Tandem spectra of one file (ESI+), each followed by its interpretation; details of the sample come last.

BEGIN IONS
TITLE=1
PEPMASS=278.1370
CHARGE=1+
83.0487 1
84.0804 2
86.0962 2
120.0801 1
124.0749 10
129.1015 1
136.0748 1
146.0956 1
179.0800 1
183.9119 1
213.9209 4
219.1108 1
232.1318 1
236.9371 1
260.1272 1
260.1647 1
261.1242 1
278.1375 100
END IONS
Fragment formulas: 260.1272 C15H18NO3+, 232.1318 C14H18NO2+, 136.0748 C8H10NO+, 124.0749 C7H10NO+, 86.0962 C5H12N+, 84.0804 C5H10N+. The ion is C15H20NO4+. Elutes at 61 s.

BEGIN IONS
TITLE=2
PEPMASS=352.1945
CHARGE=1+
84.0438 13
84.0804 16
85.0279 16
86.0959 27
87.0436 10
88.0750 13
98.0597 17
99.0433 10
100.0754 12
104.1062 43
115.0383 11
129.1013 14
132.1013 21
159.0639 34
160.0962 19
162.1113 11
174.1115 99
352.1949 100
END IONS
Peaks explained: 174.1115 C8H16NO3+, 104.1062 C5H14NO+. The ion is C15H30NO8+. Elutes at 50 s.

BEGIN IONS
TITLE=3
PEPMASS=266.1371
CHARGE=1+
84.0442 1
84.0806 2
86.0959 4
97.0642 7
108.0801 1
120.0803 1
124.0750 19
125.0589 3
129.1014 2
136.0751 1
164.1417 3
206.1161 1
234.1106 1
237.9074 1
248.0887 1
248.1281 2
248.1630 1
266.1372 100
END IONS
Fragment formulas: 124.0750 C7H10NO+, 97.0642 C6H9O+, 86.0959 C5H12N+. The ion is C14H20NO4+. Elutes at 63 s.

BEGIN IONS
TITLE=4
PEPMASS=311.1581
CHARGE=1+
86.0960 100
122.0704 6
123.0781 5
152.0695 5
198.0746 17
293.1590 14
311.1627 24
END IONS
Fragments: 198.0746 C9H12NO4+, 152.0695 C8H10NO2+, 86.0960 C5H12N+. C15H23N2O5+; most likely C15H22N2O5 as [M+H]+. No structure assigned. Class: Carboxylic acids and derivatives. Elutes at 64 s.
Candidates for C15H22N2O5 [M+H]+, with the chance of each: CC(C)CC(N)C(=O)NC(Cc1ccc(O)c(O)c1)C(=O)O, p=0.12; CCC(C)C(N)C(=O)NC(Cc1ccc(O)c(O)c1)C(=O)O (in silico), p=0.05; none of these, p=0.83

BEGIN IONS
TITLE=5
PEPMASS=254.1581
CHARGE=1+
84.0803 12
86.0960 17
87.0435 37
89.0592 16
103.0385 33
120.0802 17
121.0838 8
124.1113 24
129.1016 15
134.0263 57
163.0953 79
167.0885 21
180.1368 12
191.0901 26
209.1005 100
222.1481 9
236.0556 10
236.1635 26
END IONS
Fragments: 209.1005 C8H17O6+, 163.0953 C7H15O4+, 103.0385 C4H7O3+, 87.0435 C4H7O2+. The ion is C10H24NO6+. Elutes at 93 s.

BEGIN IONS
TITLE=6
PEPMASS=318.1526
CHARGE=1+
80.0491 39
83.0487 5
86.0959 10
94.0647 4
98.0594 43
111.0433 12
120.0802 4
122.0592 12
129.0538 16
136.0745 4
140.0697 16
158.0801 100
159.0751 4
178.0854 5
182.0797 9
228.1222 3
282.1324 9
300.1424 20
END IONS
Peaks explained: 158.0801 C7H12NO3+, 98.0594 C5H8NO+. The ion is C14H24NO7+. Elutes at 115 s.

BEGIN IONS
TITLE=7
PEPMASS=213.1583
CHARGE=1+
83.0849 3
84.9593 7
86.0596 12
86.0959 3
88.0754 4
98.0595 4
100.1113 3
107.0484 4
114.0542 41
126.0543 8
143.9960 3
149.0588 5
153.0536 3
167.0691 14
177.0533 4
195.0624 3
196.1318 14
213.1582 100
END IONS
The ion is C11H21N2O2+. Elutes at 109 s.

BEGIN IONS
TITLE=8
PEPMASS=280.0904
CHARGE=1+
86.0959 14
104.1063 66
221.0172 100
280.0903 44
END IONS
Assigned ions: 221.0172 C5H11NaO6P+, 104.1063 C5H14NO+, 86.0959 C5H12N+. [M+Na]+ of C8H20NO6P: Glycero-3-phosphocholine, C[N+](C)(C)CCOP(=O)([O-])OCC(O)CO. Class: Glycerophospholipids. Elutes at 39 s.
Candidates for C8H20NO6P [M+Na]+, with the chance of each: Glycero-3-phosphocholine, C[N+](C)(C)CCOP(=O)([O-])OCC(O)CO, p=0.98; none of these, p=0.02

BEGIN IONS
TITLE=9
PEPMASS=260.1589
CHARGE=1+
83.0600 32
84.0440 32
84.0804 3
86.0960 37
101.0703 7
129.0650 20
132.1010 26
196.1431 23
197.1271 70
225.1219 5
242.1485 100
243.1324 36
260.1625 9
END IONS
Fragments: 243.1324 C11H19N2O4+, 242.1485 C11H20N3O3+, 197.1271 C10H17N2O2+, 86.0960 C5H12N+. C11H22N3O4+; most likely C11H21N3O4 as [M+H]+. No structure assigned. Class: Carboxylic acids and derivatives. Elutes at 60 s.
Candidates for C11H21N3O4 [M+H]+, with the chance of each: Gln-Ile, CCC(C)C(NC(=O)C(N)CCC(N)=O)C(=O)O, p=0.10; Gln-Leu, CC(C)CC(NC(=O)C(N)CCC(N)=O)C(=O)O, p=0.06; none of these, p=0.84

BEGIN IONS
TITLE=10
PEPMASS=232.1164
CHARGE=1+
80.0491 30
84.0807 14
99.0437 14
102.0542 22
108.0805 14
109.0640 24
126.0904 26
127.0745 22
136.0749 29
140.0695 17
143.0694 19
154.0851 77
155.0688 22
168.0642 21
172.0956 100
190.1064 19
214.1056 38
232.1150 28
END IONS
Fragment formulas: 172.0956 C8H14NO3+, 154.0851 C8H12NO2+. C10H18NO5+; most likely C10H17NO5 as [M+H]+. No structure assigned. Elutes at 101 s.

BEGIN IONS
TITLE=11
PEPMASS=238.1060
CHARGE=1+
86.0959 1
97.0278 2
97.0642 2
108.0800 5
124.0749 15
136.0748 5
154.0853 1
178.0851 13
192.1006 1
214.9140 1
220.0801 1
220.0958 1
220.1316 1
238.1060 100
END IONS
Fragments: 178.0851 C10H12NO2+, 136.0748 C8H10NO+, 124.0749 C7H10NO+, 108.0800 C7H10N+. The ion is C12H16NO4+. Elutes at 51 s.

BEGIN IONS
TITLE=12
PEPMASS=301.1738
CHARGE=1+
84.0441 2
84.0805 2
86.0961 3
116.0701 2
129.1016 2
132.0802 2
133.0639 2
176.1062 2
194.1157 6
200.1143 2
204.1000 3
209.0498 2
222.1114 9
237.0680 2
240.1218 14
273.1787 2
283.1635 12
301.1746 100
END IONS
Main product ions: 283.1635 C14H23N2O4+, 240.1218 C12H18NO4+, 222.1114 C12H16NO3+. The ion is C14H25N2O5+. Elutes at 68 s.

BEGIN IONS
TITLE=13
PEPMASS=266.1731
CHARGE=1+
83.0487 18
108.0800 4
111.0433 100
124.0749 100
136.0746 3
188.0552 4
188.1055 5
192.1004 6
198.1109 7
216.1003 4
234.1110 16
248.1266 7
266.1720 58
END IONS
Fragment formulas: 198.1109 C10H16NO3+, 124.0749 C7H10NO+, 111.0433 C6H7O2+, 83.0487 C5H7O+. The ion is C15H24NO3+. Elutes at 91 s.

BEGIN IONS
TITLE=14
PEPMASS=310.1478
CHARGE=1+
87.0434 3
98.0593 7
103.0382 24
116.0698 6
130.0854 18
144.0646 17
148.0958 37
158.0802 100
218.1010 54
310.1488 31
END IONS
Fragments: 218.1010 C9H16NO5+, 158.0802 C7H12NO3+. C12H24NO8+; most likely C12H23NO8 as [M+H]+. No structure assigned. Elutes at 51 s.
Candidates for C12H23NO8 [M+H]+, with the chance of each: COC1OC(CC2(CO)NCC(O)C2O)C(O)C(O)C1O, p=0.07; COC1OC(CN2CC(O)C(O)C2CO)C(O)C(O)C1O, p=0.05; none of these, p=0.88

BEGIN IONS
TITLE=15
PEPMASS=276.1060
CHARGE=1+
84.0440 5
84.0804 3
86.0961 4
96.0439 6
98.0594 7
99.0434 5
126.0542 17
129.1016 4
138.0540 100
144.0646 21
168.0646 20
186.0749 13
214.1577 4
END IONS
The ion is C11H18NO7+. Class: Organooxygen compounds. Elutes at 80 s.

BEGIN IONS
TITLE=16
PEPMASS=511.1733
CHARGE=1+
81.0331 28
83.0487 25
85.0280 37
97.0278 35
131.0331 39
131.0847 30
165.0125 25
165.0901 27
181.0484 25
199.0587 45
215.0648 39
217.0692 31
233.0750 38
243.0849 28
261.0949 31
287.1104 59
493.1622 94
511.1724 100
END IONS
Fragment formulas: 493.1622 C19H29N2O13+, 287.1104 C13H19O7+, 233.0750 C8H13N2O6+, 215.0648 C8H11N2O5+, 199.0587 C9H11O5+, 131.0331 C5H7O4+. Level 4: C19H30N2O14 | [M+H]+. Elutes at 57 s.

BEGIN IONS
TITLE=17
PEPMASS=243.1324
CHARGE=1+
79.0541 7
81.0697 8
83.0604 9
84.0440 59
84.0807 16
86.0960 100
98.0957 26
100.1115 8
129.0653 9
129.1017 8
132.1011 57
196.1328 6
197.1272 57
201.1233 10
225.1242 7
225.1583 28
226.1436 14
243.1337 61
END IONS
Fragment formulas: 197.1272 C10H17N2O2+, 132.1011 C6H14NO2+, 98.0957 C6H12N+, 86.0960 C5H12N+, 84.0807 C5H10N+, 84.0440 C4H6NO+. The ion is C11H19N2O4+. Class: Carboxylic acids and derivatives. Elutes at 65 s.

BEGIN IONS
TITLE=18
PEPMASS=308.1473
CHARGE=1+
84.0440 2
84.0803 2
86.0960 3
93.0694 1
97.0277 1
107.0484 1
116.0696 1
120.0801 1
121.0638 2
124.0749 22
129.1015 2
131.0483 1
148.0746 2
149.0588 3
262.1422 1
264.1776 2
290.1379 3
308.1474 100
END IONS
Assigned ions: 149.0588 C9H9O2+, 148.0746 C9H10NO+, 124.0749 C7H10NO+, 121.0638 C8H9O+, 86.0960 C5H12N+, 84.0803 C5H10N+. The ion is C16H22NO5+. Elutes at 59 s.

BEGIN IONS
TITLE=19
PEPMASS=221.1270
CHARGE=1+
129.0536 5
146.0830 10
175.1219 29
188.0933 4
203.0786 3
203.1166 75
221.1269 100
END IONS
Assigned ions: 203.1166 C12H15N2O+, 175.1219 C11H15N2+. C12H17N2O2+; most likely C12H16N2O2 as [M+H]+. No structure assigned. Elutes at 104 s.

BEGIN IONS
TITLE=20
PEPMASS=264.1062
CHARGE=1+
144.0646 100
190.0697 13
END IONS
Fragment formulas: 190.0697 C7H12NO5+, 144.0646 C6H10NO3+. C10H18NO7+; most likely C10H17NO7 as [M+H]+. No structure assigned. Elutes at 69 s.
Candidates for C10H17NO7 [M+H]+, with the chance of each: CC(O)C(NC(CCCC(=O)O)C(=O)O)C(=O)O, p=0.10; 2-acetamido-5-(2,3-dihydroxypropoxy)-5-oxopentanoic acid, CC(=O)NC(CCC(=O)OCC(O)CO)C(=O)O, p=0.08; none of these, p=0.82

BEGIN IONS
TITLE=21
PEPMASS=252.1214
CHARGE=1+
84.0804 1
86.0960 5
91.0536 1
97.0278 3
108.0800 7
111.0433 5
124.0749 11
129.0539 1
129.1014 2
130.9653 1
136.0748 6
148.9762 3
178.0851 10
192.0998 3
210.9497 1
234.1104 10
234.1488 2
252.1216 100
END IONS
Peaks explained: 234.1104 C13H16NO3+, 178.0851 C10H12NO2+, 136.0748 C8H10NO+, 124.0749 C7H10NO+, 111.0433 C6H7O2+, 108.0800 C7H10N+. The ion is C13H18NO4+. Elutes at 78 s.

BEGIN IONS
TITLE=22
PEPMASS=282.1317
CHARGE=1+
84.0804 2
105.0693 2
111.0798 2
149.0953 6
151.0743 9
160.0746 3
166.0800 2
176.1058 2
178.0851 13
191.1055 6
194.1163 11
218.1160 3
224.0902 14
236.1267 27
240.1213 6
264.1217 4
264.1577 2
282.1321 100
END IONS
Main product ions: 236.1267 C13H18NO3+, 224.0902 C11H14NO4+, 194.1163 C11H16NO2+, 178.0851 C10H12NO2+. C14H20NO5+; most likely C14H19NO5 as [M+H]+. No structure assigned. Class: Carboxylic acids and derivatives. Elutes at 104 s.
Candidates for C14H19NO5 [M+H]+, with the chance of each: CC(=O)C=CC=C(C)C1CNC(C(=O)O)C1CC(=O)O (in silico), p=0.22; none of these, p=0.78

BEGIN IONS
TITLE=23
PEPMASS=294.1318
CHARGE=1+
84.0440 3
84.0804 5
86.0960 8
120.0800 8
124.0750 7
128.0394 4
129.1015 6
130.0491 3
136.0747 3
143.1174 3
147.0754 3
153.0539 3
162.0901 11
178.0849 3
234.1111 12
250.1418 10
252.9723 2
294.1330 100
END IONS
Fragments: 250.1418 C14H20NO3+, 234.1111 C13H16NO3+, 162.0901 C10H12NO+, 86.0960 C5H12N+. The ion is C15H20NO5+. Elutes at 58 s.

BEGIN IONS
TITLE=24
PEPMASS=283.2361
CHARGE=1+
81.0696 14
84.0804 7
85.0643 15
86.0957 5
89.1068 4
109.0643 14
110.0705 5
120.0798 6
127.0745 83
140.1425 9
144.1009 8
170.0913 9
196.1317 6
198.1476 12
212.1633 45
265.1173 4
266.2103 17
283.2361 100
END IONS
Peaks explained: 212.1633 C12H22NO2+, 127.0745 C7H11O2+. Best ion formula, uncertain: C16H31N2O2+. Elutes at 93 s.

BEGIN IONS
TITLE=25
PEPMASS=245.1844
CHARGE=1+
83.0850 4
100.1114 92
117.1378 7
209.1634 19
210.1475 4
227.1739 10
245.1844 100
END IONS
C12H25N2O3+; most likely C12H24N2O3 as [M+H]+. No structure assigned. Elutes at 71 s.
Candidates for C12H24N2O3 [M+H]+, with the chance of each: 6-(6-aminohexylamino)-6-oxohexanoic acid, NCCCCCCNC(=O)CCCCC(=O)O (in silico), p=0.22; none of these, p=0.78

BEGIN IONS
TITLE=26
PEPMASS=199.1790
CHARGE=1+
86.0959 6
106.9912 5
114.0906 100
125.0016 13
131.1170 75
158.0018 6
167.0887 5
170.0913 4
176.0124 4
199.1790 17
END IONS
Fragments: 131.1170 C6H15N2O+, 114.0906 C6H12NO+, 86.0959 C5H12N+. C11H23N2O+; most likely C11H22N2O as [M+H]+. No structure assigned. Elutes at 86 s.
Candidates for C11H22N2O [M+H]+, with the chance of each: CC(=O)NCCCCNC1CCCC1, p=0.16; none of these, p=0.84

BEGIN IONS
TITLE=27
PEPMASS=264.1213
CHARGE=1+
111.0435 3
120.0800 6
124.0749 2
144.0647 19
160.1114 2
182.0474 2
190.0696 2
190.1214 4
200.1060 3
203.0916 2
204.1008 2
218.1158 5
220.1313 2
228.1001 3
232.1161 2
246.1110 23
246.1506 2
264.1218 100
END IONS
The ion is C14H18NO4+. Elutes at 78 s.

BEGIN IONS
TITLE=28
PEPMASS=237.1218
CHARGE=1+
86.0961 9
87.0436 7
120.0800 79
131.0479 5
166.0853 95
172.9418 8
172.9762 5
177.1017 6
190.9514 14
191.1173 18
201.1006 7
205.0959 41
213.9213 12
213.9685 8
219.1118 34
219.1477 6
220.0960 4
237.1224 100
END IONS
Fragments: 166.0853 C9H12NO2+, 120.0800 C8H10N+. The ion is C12H17N2O3+. Elutes at 107 s.

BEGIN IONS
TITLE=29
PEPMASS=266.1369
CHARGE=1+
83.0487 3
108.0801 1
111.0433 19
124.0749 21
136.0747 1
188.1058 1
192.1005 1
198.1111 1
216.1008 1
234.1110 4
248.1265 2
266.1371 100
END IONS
Peaks explained: 248.1265 C14H18NO3+, 234.1110 C13H16NO3+, 188.1058 C12H14NO+, 124.0749 C7H10NO+, 111.0433 C6H7O2+, 83.0487 C5H7O+. The ion is C14H20NO4+. Elutes at 94 s.

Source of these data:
Source given for the study: environmental samples
Mass spectrometer: Q Exactive
Sample: extract: PPL solid-phase extraction; bloom: 3; material: seawater dissolved organic matter; setting: BEAST 2018 mesocosm experiment
Study: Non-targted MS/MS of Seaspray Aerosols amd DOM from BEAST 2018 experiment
